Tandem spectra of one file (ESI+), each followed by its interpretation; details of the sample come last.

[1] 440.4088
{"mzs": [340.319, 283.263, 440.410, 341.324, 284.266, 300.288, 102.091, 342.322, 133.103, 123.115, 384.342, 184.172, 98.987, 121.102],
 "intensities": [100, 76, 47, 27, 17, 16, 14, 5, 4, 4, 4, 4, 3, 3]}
Likely formula C27H53NO3 ([M+H]+, ion C27H54NO3+). Class: Fatty Acyls. Confidence 0.95. It comes off at 6.7 min.
Peaks:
m/z 102.091 C5H12NO+
m/z 283.263 C18H35O2+
m/z 300.288 C18H38NO2+
m/z 340.319 C21H42NO2+
m/z 440.410 precursor
Structure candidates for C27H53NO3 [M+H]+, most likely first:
CCCCCCCCCCCCCCCC(=O)OCCN1C(C)(C)CC(O)CC1(C)C (in silico) (21%)
none of these (79%)

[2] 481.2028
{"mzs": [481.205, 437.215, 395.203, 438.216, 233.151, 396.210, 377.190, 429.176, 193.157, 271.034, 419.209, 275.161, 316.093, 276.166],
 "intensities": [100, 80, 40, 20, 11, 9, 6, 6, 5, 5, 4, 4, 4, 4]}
Likely formula C22H34O10 ([M+Na]+, ion C22H34NaO10+). Confidence 0.91. It comes off at 3.6 min.
Peaks:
m/z 193.157 C11H22NaO+
m/z 233.151 C13H22NaO2+
m/z 275.161 C15H24NaO3+
m/z 395.203 C19H32NaO7+ (loss of C3H2O3)
m/z 429.176 C20H29O10+ (loss of C2H5Na)
m/z 437.215 C21H34NaO8+ (loss of CO2)
m/z 481.205 precursor

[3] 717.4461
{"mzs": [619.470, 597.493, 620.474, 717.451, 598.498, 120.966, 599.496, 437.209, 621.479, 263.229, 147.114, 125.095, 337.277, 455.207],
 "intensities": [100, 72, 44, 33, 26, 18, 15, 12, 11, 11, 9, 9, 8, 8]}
Likely formula C39H67O8P ([M+Na]+, ion C39H67NaO8P+). Class: Glycerophospholipids. Confidence 0.92. It comes off at 10.0 min.
Peaks:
m/z 125.095 C8H13O+
m/z 437.209 C23H34O6P+
m/z 619.470 C39H64NaO4+ (loss of H3PO4)
m/z 717.451 precursor

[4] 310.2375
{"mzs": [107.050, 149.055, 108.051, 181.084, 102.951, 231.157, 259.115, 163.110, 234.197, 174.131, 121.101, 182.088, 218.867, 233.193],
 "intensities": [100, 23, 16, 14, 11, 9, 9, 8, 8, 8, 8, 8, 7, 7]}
Composition C18H32NO3+; not identified further. Confidence 0.94. It comes off at 6.6 min.
Peaks:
m/z 107.050 C7H7O+
m/z 121.101 C9H13+

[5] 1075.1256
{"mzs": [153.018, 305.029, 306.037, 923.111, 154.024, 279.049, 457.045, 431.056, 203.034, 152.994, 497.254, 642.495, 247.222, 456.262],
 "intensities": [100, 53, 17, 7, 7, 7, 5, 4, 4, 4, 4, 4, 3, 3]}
Composition C48H35O29+; not identified further. Class: Tannins. Confidence 0.91. It comes off at 4.6 min.
Peaks:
m/z 153.018 C7H5O4+
m/z 203.034 C11H7O4+
m/z 279.049 C13H11O7+
m/z 305.029 C14H9O8+
m/z 306.037 C14H10O8+•
m/z 457.045 C14H17O17+
m/z 923.111 C41H31O25+

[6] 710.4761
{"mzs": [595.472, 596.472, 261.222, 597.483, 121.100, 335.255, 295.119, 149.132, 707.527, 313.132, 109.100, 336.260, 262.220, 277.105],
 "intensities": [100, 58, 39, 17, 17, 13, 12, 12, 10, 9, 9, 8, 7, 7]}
Composition C39H69NO8P+; not identified further. Class: Glycerophospholipids. Confidence 0.99. It comes off at 9.3 min.
Peaks:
m/z 149.132 C11H17+
m/z 261.222 C18H29O+
m/z 595.472 C35H66NO4P+•

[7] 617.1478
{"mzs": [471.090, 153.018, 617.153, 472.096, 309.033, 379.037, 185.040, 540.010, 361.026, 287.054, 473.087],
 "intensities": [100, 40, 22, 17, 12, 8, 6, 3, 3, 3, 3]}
Likely formula C27H30O15 ([M+Na]+, ion C27H30NaO15+). Class: Flavonoids. Confidence 0.90. It comes off at 3.1 min.
Peaks:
m/z 153.018 C7H5O4+
m/z 471.090 C21H20NaO11+
m/z 617.153 precursor
Structure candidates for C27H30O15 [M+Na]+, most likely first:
Kaempferol-3-O-glucoside-7-O-rhamnoside, CC1OC(Oc2cc(O)c3c(=O)c(OC4OC(CO)C(O)C(O)C4O)c(-c4ccc(O)cc4)oc3c2)C(O)C(O)C1O (30%)
kaempferol 3-O-rhamnoside-7-O-glucoside, CC1OC(Oc2c(-c3ccc(O)cc3)oc3cc(OC4OC(CO)C(O)C(O)C4O)cc(O)c3c2=O)C(O)C(O)C1O (4%)
none of these (66%)

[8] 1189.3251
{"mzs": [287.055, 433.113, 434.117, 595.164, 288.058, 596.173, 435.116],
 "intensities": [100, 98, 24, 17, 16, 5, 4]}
Composition C54H61O30+; not identified further. Class: Flavonoids. Confidence 0.99. It comes off at 3.0 min.
Peaks:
m/z 287.055 C15H11O6+
m/z 433.113 C21H21O10+
Structure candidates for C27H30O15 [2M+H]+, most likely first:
Kaempferol-3-O-glucoside-7-O-rhamnoside, CC1OC(Oc2cc(O)c3c(=O)c(OC4OC(CO)C(O)C(O)C4O)c(-c4ccc(O)cc4)oc3c2)C(O)C(O)C1O (30%)
none of these (70%)

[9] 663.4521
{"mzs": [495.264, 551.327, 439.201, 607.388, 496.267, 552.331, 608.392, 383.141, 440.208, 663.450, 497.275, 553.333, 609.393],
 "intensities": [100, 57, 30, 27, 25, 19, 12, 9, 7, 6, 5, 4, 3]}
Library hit: Tris(2,4-di-tert-butylphenyl)phosphate; C42H63O4P; [M+H]+; CC(C)(C)c1ccc(OP(=O)(Oc2ccc(C(C)(C)C)cc2C(C)(C)C)Oc2ccc(C(C)(C)C)cc2C(C)(C)C)c(C(C)(C)C)c1. Compound class: Organic acids and derivatives > Organic phosphoric acids and derivatives. It comes off at 10.3 min.
Peaks:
m/z 383.141 C22H24O4P+
m/z 439.201 C26H32O4P+
m/z 495.264 C30H40O4P+
m/z 551.327 C34H48O4P+
m/z 607.388 C38H56O4P+ (loss of C4H8)
m/z 663.450 precursor

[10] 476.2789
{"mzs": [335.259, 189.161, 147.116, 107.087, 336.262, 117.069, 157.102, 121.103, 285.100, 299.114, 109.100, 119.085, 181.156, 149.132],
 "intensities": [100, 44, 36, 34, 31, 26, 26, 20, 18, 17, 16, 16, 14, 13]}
Fragments are those of a lysophosphatidylethanolamine. Mass fits LPE 18:3, C23H42NO7P, as [M+H]+. It comes off at 5.5 min.
Peaks:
m/z 117.069 C9H9+
m/z 119.085 C9H11+
m/z 147.116 C11H15+
m/z 149.132 C11H17+
m/z 157.102 C12H13+
m/z 335.259 C21H35O3+

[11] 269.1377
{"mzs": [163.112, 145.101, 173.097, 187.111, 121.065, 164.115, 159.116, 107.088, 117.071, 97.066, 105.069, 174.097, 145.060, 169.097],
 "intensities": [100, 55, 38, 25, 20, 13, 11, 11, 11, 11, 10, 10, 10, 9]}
Likely formula C14H20O5 ([M+H]+, ion C14H21O5+). Confidence 0.91. It comes off at 3.6 min.
Peaks:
m/z 105.069 C8H9+
m/z 117.071 C9H9+
m/z 121.065 C8H9O+
m/z 145.101 C11H13+
m/z 159.116 C12H15+
m/z 163.112 C11H15O+
m/z 187.111 C13H15O+ (loss of CH6O4)

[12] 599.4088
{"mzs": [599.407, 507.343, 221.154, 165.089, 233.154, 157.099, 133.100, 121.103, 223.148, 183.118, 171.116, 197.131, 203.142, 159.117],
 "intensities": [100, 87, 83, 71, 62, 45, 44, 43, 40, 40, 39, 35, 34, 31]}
Composition C40H55O4+; not identified further. Class: Prenol lipids. Confidence 0.96. It comes off at 5.9 min.
Peaks:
m/z 133.100 C10H13+
m/z 159.117 C12H15+
m/z 171.116 C13H15+
m/z 197.131 C15H17+
m/z 203.142 C14H19O+
m/z 221.154 C14H21O2+
m/z 223.148 C17H19+
m/z 233.154 C15H21O2+
m/z 507.343 C33H47O4+ (loss of C7H8)
m/z 599.407 precursor

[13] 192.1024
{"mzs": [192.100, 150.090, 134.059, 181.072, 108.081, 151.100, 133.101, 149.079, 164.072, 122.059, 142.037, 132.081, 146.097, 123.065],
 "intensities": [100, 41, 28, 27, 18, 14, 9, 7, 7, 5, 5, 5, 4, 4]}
Composition C11H14NO2+; not identified further. Confidence 1.00. It comes off at 2.3 min.
Peaks:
m/z 108.081 C7H10N+ (loss of C4H4O2)
m/z 122.059 C7H8NO+ (loss of C4H6O)
m/z 132.081 C9H10N+ (loss of C2H4O2)
m/z 133.101 C10H13+ (loss of CHNO2)
m/z 134.059 C8H8NO+ (loss of C3H6O)
m/z 146.097 C10H12N+ (loss of CH2O2)
m/z 150.090 C9H12NO+ (loss of C2H2O)
m/z 151.100 C9H13NO+•
m/z 192.100 precursor

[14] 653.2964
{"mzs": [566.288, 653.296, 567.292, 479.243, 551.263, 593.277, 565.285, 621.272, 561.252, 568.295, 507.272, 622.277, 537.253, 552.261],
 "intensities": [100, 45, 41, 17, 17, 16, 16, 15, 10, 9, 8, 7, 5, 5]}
Likely formula C37H40N4O7 ([M+H]+, ion C37H41N4O7+). Class: Tetrapyrroles and derivatives. Confidence 0.96. It comes off at 8.1 min.
Peaks:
m/z 551.263 C33H35N4O4+
m/z 561.252 C34H33N4O4+ (loss of C3H8O3)
m/z 565.285 C36H39NO5+•
m/z 593.277 C35H37N4O5+ (loss of C2H4O2)
m/z 621.272 C36H37N4O6+ (loss of CH4O)
m/z 653.296 precursor
Structure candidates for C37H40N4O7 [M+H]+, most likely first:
C=Cc1c(C)c2cc3nc(c4c5nc(cc6[nH]c(cc1[nH]2)c(C)c6CC)C(C)=C5C(=O)OC4(OC)C(=O)OC)C(CCC(=O)OC)C3C (15%)
C=Cc1c(C)c2cc3nc(c(C(=O)C(=O)OC)c4nc(cc5[nH]c(cc1[nH]2)c(C)c5CC)C(C)=C4C(=O)OC)C(CCC(=O)OC)C3C (in silico) (5%)
none of these (80%)

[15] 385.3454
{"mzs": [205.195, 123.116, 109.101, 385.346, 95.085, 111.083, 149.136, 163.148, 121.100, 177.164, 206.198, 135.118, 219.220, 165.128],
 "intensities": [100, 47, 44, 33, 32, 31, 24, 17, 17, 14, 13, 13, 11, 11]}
Composition C27H45O+; not identified further. Confidence 0.92. It comes off at 8.1 min.
Peaks:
m/z 95.085 C7H11+
m/z 109.101 C8H13+
m/z 123.116 C9H15+
m/z 163.148 C12H19+
m/z 177.164 C13H21+
m/z 205.195 C15H25+
m/z 385.346 precursor

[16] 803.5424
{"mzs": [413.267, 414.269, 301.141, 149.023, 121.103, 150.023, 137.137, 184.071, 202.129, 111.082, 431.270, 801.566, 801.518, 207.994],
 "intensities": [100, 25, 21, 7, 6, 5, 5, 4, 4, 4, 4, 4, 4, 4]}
Composition C48H76NaO8+; not identified further. Confidence 0.97. It comes off at 8.5 min.
Peaks:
m/z 149.023 C8H5O3+

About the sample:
Source: Acer (maple)
MS platform: maXis
Run details: extract: DCM:MeOH 2:1; method: maXis Q-TOF, C18, positive ESI; material: maple leaves
Project: 3DAtta texana fungus garden
Repository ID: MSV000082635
